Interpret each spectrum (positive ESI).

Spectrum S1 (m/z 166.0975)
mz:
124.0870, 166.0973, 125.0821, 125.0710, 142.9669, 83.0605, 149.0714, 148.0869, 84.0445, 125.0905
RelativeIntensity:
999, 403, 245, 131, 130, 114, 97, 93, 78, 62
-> Likely formula C8H11N3O ([M+H]+, ion C8H12N3O+). Observed at 9.2 min.
Peak formulas, by exact mass: 166.0973 = precursor; 149.0714 = C8H9N2O+ (loss of NH3); 148.0869 = C8H10N3+ (loss of H2O); 125.0710 = C6H9N2O+ (loss of C2H3N); 124.0870 = C6H10N3+ (loss of C2H2O); 84.0445 = C4H6NO+ (loss of C4H6N2); 83.0605 = C4H7N2+ (loss of C4H5NO)
Candidates for C8H11N3O [M+H]+, with the chance of each: N-(2,5-dimethylpyrimidin-4-yl)acetamide, CC(=O)Nc1nc(C)ncc1C (in silico) (9%); CC(=O)Nc1cnc(C)nc1C (in silico) (4%); CC(=O)Nc1nc(C)cnc1C (in silico) (4%); not listed (83%)

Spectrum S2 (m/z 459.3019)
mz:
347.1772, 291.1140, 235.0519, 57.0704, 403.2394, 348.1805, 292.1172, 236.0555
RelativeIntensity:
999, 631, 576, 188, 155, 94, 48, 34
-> Likely formula C28H43O3P ([M+H]+, ion C28H44O3P+). Observed at 9.2 min.
Peak formulas, by exact mass: 403.2394 = C24H36O3P+ (loss of C4H8); 347.1772 = C20H28O3P+ (loss of C8H16); 291.1140 = C16H20O3P+ (loss of C12H24); 235.0519 = C12H12O3P+; 57.0704 = C4H9+
Candidates for C28H43O3P [M+H]+, with the chance of each: bis(2,4-ditert-butylphenyl) hydrogen phosphite, CC(C)(C)c1ccc(OP(O)Oc2ccc(C(C)(C)C)cc2C(C)(C)C)c(C(C)(C)C)c1 (31%); bis(3,5-ditert-butylphenyl) hydrogen phosphite, CC(C)(C)c1cc(OP(O)Oc2cc(C(C)(C)C)cc(C(C)(C)C)c2)cc(C(C)(C)C)c1 (3%); bis(3,4-ditert-butylphenyl) hydrogen phosphite, CC(C)(C)c1ccc(OP(O)Oc2ccc(C(C)(C)C)c(C(C)(C)C)c2)cc1C(C)(C)C (3%); not listed (63%)

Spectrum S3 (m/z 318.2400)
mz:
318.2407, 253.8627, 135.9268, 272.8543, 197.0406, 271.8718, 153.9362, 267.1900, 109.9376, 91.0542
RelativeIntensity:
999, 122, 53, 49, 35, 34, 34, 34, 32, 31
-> No annotation. Observed at 9.0 min.

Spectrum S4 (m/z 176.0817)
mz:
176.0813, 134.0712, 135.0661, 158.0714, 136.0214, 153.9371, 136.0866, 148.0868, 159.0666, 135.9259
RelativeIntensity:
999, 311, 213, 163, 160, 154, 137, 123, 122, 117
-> Ion formula C9H10N3O+; adduct and structure open. Observed at 9.0 min.
Peak formulas, by exact mass: 176.0813 = precursor; 158.0714 = C9H8N3+ (loss of H2O); 148.0868 = C8H10N3+ (loss of CO); 134.0712 = C7H8N3+ (loss of C2H2O)

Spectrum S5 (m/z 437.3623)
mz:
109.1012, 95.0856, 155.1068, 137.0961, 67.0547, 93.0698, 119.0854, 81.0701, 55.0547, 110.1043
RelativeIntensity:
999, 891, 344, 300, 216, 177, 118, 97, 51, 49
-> Ion formula C27H49O4+; adduct and structure open. Observed at 8.9 min.
Peak formulas, by exact mass: 155.1068 = C9H15O2+; 137.0961 = C9H13O+; 119.0854 = C9H11+; 109.1012 = C8H13+; 95.0856 = C7H11+; 93.0698 = C7H9+; 81.0701 = C6H9+; 67.0547 = C5H7+; 55.0547 = C4H7+

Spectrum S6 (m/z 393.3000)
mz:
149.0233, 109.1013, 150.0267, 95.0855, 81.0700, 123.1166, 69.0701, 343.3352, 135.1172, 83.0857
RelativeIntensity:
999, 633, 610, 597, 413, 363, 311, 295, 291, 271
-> Ion formula C24H41O4+; adduct and structure open. Observed at 9.1 min.
Peak formulas, by exact mass: 149.0233 = C8H5O3+; 135.1172 = C10H15+; 123.1166 = C9H15+; 109.1013 = C8H13+; 95.0855 = C7H11+; 83.0857 = C6H11+; 81.0700 = C6H9+; 69.0701 = C5H9+

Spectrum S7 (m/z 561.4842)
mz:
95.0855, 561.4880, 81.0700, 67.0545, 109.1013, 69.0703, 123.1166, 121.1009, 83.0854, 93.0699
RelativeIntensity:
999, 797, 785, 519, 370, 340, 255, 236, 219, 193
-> Ion formula C36H65O4+; adduct and structure open. Observed at 9.0 min.
Peak formulas, by exact mass: 561.4880 = precursor; 123.1166 = C9H15+; 121.1009 = C9H13+; 109.1013 = C8H13+; 95.0855 = C7H11+; 93.0699 = C7H9+; 83.0854 = C6H11+; 81.0700 = C6H9+; 69.0703 = C5H9+; 67.0545 = C5H7+
Candidates for C36H66O5 [M+H-H2O]+, with the chance of each: CCCCCCC(O)CC=CCCCCCCCC(=O)OC(=O)CCCCCCCC=CCC(O)CCCCCC (4%); CCCCCC=CCC(CCCCCCCCC(=O)O)OC(CC=CCCCCC)CCCCCCCCC(=O)O (4%); CCCCCCC(CC=CCCCCCCCC(=O)O)OC(CC=CCCCCCCCC(=O)O)CCCCCC (4%); CCCCCCC(O)CC=CCCCCCCCC(=O)OC(CC=CCCCCCCCC(=O)O)CCCCCC (3%); not listed (85%)

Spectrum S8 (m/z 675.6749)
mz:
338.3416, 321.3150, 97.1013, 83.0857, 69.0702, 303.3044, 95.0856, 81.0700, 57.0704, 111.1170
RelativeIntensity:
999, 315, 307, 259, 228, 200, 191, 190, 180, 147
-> Ion formula C44H87N2O2+; adduct and structure open. Observed at 9.1 min.
Peak formulas, by exact mass: 338.3416 = C22H44NO+; 321.3150 = C22H41O+; 303.3044 = C22H39+; 111.1170 = C8H15+; 97.1013 = C7H13+; 95.0856 = C7H11+; 83.0857 = C6H11+; 81.0700 = C6H9+; 69.0702 = C5H9+; 57.0704 = C4H9+

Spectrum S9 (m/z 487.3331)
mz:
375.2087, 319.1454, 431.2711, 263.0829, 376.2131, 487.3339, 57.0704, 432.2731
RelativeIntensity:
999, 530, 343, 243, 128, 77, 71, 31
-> Likely formula C30H47O3P ([M+H]+, ion C30H48O3P+). Likely class: Benzene and substituted derivatives. Observed at 9.3 min.
Peak formulas, by exact mass: 487.3339 = precursor; 431.2711 = C26H40O3P+ (loss of C4H8); 375.2087 = C22H32O3P+ (loss of C8H16); 319.1454 = C18H24O3P+ (loss of C12H24); 263.0829 = C14H16O3P+; 57.0704 = C4H9+
Candidates for C30H47O3P [M+H]+, with the chance of each: CCP(=O)(Oc1ccc(C(C)(C)C)cc1C(C)(C)C)Oc1ccc(C(C)(C)C)cc1C(C)(C)C (in silico) (8%); bis(2,4-ditert-butyl-6-methylphenyl) hydrogen phosphite, Cc1cc(C(C)(C)C)cc(C(C)(C)C)c1OP(O)Oc1c(C)cc(C(C)(C)C)cc1C(C)(C)C (6%); bis(2,4-ditert-butylphenyl) ethyl phosphite, CCOP(Oc1ccc(C(C)(C)C)cc1C(C)(C)C)Oc1ccc(C(C)(C)C)cc1C(C)(C)C (4%); bis(2,6-ditert-butyl-4-methylphenyl) hydrogen phosphite, Cc1cc(C(C)(C)C)c(OP(O)Oc2c(C(C)(C)C)cc(C)cc2C(C)(C)C)c(C(C)(C)C)c1 (4%); not listed (78%)

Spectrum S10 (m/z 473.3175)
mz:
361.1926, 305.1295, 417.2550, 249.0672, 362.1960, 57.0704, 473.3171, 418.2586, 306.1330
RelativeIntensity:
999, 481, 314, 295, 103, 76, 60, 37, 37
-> Likely formula C29H45O3P ([M+H]+, ion C29H46O3P+). Likely class: Benzene and substituted derivatives. Observed at 9.1 min.
Peak formulas, by exact mass: 473.3171 = precursor; 417.2550 = C25H38O3P+ (loss of C4H8); 361.1926 = C21H30O3P+ (loss of C8H16); 305.1295 = C17H22O3P+ (loss of C12H24); 249.0672 = C13H14O3P+; 57.0704 = C4H9+
Candidates for C29H45O3P [M+H]+, with the chance of each: CC(C)(C)c1ccc(OP(C)(=O)Oc2ccc(C(C)(C)C)cc2C(C)(C)C)c(C(C)(C)C)c1 (25%); bis(2,4-ditert-butylphenyl) methyl phosphite, COP(Oc1ccc(C(C)(C)C)cc1C(C)(C)C)Oc1ccc(C(C)(C)C)cc1C(C)(C)C (14%); Cc1cc(C(C)(C)C)c(OP(O)Oc2ccc(C(C)(C)C)cc2C(C)(C)C)c(C(C)(C)C)c1 (11%); not listed (50%)

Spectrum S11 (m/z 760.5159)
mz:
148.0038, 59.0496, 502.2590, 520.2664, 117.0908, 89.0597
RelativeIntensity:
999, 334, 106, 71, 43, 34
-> No confident match or formula. Observed at 9.0 min.

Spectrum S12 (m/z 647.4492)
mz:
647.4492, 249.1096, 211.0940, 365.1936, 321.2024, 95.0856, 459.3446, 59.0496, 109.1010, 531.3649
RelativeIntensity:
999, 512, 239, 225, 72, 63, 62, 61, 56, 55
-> Likely formula C36H64O8 ([M+Na]+, ion C36H64NaO8+). Observed at 9.2 min.
Peak formulas, by exact mass: 647.4492 = precursor; 531.3649 = C30H52NaO6+ (loss of C6H12O2); 459.3446 = C27H48NaO4+ (loss of C9H16O4); 365.1936 = C18H30NaO6+; 249.1096 = C12H18NaO4+; 211.0940 = C9H16NaO4+; 109.1010 = C8H13+; 95.0856 = C7H11+; 59.0496 = C3H7O+

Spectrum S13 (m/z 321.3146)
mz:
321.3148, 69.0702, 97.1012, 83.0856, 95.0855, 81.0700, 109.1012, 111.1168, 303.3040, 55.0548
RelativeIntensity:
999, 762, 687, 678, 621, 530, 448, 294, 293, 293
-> Ion formula C22H41O+; adduct and structure open. Possibly formed in the source. Observed at 9.1 min.
Peak formulas, by exact mass: 321.3148 = precursor; 303.3040 = C22H39+ (loss of H2O); 111.1168 = C8H15+; 109.1012 = C8H13+; 97.1012 = C7H13+; 95.0855 = C7H11+; 83.0856 = C6H11+; 81.0700 = C6H9+; 69.0702 = C5H9+; 55.0548 = C4H7+

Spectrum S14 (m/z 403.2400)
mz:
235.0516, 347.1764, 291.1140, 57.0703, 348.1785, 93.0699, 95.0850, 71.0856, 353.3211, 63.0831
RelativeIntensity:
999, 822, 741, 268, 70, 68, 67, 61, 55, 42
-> Likely formula C24H35O3P ([M+H]+, ion C24H36O3P+). Observed at 9.2 min.
Peak formulas, by exact mass: 347.1764 = C20H28O3P+ (loss of C4H8); 291.1140 = C16H20O3P+ (loss of C8H16); 235.0516 = C12H12O3P+ (loss of C12H24); 95.0850 = C7H11+; 93.0699 = C7H9+; 71.0856 = C5H11+; 57.0703 = C4H9+
Candidates for C24H35O3P [M+H]+, with the chance of each: CC(C)(C)c1ccc(OP(O)Oc2ccc(C(C)(C)C)cc2C(C)(C)C)cc1 (12%); CC(C)(C)c1ccc(OP(O)Oc2ccccc2C(C)(C)C)c(C(C)(C)C)c1 (9%); CCCCOP(Oc1ccc(C(C)(C)C)cc1)Oc1ccc(C(C)(C)C)cc1 (in silico) (4%); not listed (75%)

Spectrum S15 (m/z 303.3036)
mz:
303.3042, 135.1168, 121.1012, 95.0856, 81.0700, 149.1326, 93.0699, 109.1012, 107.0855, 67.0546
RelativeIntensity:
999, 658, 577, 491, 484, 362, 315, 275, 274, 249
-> Ion formula C22H39+; adduct and structure open. Observed at 9.1 min.
Peak formulas, by exact mass: 303.3042 = precursor; 149.1326 = C11H17+ (loss of C11H22); 135.1168 = C10H15+ (loss of C12H24); 121.1012 = C9H13+ (loss of C13H26); 109.1012 = C8H13+ (loss of C14H26); 107.0855 = C8H11+ (loss of C14H28); 95.0856 = C7H11+; 93.0699 = C7H9+; 81.0700 = C6H9+; 67.0546 = C5H7+
Candidates for C22H40O [M+H-H2O]+, with the chance of each: 2-ethyl-3-[(2Z,5Z)-octadeca-2,5-dienyl]oxirane, CCCCCCCCCCCCC=CCC=CCC1OC1CC (5%); CCC=CCC=CCC=CC(O)CCCCCCCCCCC (in silico) (3%); 2-dodecyl-3-[(2Z,5Z)-octa-2,5-dienyl]oxirane, CCC=CCC=CCC1OC1CCCCCCCCCCCC (3%); not listed (89%)

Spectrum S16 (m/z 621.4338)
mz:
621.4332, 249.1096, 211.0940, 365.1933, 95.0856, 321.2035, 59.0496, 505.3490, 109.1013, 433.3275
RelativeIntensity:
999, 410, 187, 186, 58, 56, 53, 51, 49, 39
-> Likely formula C34H62O8 ([M+Na]+, ion C34H62NaO8+). Observed at 9.1 min.
Peak formulas, by exact mass: 621.4332 = precursor; 505.3490 = C28H50NaO6+ (loss of C6H12O2); 433.3275 = C25H46NaO4+ (loss of C9H16O4); 365.1933 = C18H30NaO6+; 321.2035 = C17H30NaO4+; 249.1096 = C12H18NaO4+; 211.0940 = C9H16NaO4+; 109.1013 = C8H13+; 95.0856 = C7H11+; 59.0496 = C3H7O+

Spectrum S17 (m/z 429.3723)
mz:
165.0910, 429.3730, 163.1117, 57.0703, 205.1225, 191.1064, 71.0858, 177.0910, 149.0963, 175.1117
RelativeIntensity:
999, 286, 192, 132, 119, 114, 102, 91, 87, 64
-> Ion formula C29H49O2+; adduct and structure open. Observed at 9.0 min.
Peak formulas, by exact mass: 429.3730 = precursor; 205.1225 = C13H17O2+; 191.1064 = C12H15O2+; 177.0910 = C11H13O2+; 175.1117 = C12H15O+; 165.0910 = C10H13O2+; 163.1117 = C11H15O+; 149.0963 = C10H13O+; 71.0858 = C5H11+; 57.0703 = C4H9+

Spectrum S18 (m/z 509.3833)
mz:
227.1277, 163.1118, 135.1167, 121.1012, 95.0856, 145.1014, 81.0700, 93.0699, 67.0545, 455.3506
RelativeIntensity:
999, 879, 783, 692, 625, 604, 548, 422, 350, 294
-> Likely formula C30H52O6 ([M+H]+, ion C30H53O6+). Likely class: Fatty Acyls. Observed at 9.2 min.
Peak formulas, by exact mass: 455.3506 = C30H47O3+ (loss of 3 H2O); 227.1277 = C12H19O4+; 163.1118 = C11H15O+; 145.1014 = C11H13+; 135.1167 = C10H15+; 121.1012 = C9H13+; 95.0856 = C7H11+; 93.0699 = C7H9+; 81.0700 = C6H9+; 67.0545 = C5H7+

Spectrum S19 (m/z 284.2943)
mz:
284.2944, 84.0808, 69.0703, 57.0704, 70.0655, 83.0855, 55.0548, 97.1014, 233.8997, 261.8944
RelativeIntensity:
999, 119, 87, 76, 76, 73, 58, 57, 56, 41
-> Likely formula C18H37NO ([M+H]+, ion C18H38NO+). Observed at 9.1 min.
Peak formulas, by exact mass: 284.2944 = precursor; 97.1014 = C7H13+ (loss of C11H25NO); 84.0808 = C5H10N+; 83.0855 = C6H11+; 70.0655 = C4H8N+; 69.0703 = C5H9+; 57.0704 = C4H9+; 55.0548 = C4H7+
Candidates for C18H37NO [M+H]+, with the chance of each: N-octadecylidenehydroxylamine, CCCCCCCCCCCCCCCCCC=NO (18%); not listed (82%)

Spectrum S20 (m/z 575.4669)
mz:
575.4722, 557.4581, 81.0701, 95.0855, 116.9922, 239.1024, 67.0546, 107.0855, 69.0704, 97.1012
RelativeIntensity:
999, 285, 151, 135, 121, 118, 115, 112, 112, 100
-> Unknown. Observed at 9.2 min.

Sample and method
Sample origin: Mus musculus
Acquired on: Q Exactive
Extract: methanol-water (4:1)
Method: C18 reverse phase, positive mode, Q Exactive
Health: healthy
Treatment: control (no sleep deprivation)
Material: serum
Strain: C57BL/6N
Dataset: ONR Primary - plasma
Tags: sleep, GNPS, plasma, metabolomics
